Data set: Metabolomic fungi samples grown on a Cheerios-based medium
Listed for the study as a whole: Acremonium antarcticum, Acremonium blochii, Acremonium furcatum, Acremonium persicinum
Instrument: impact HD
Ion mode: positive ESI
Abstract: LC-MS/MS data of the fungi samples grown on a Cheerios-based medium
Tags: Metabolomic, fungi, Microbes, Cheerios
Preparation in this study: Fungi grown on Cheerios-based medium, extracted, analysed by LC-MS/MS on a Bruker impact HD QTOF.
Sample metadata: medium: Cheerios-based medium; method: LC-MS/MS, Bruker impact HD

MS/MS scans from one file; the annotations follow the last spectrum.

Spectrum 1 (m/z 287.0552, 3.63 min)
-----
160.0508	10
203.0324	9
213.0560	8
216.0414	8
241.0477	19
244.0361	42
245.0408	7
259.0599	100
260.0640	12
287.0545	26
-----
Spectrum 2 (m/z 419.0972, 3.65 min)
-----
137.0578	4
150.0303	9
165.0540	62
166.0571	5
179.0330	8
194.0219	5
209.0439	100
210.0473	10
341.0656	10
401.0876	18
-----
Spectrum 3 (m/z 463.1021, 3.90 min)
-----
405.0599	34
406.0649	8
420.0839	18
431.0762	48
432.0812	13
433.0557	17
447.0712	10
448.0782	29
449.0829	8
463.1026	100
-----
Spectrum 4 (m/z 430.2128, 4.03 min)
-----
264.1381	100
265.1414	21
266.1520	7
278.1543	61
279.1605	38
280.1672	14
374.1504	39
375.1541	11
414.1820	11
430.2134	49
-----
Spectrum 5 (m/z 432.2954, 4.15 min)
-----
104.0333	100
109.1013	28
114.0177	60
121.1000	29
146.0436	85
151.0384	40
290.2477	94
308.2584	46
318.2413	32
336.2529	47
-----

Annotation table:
1 (287.0552): Ion formula C15H11O6+; adduct and structure open.
2 (419.0972): Ion formula C20H19O10+; adduct and structure open.
3 (463.1021): Fragments: 447.0712 C24H15O9+, 433.0557 C23H13O9+, 431.0762 C24H15O8+, 405.0599 C22H13O8+. Ion C25H19O9+; neutral C25H18O9, RDBE 17; structure open.
4 (430.2128): Ion C26H28N3O3+, likely [M+H]+ of C26H27N3O3; structure open.
5 (432.2954): Ion C22H42NO7+, likely [M+H]+ of C22H41NO7; structure open. Class: Fatty Acyls.
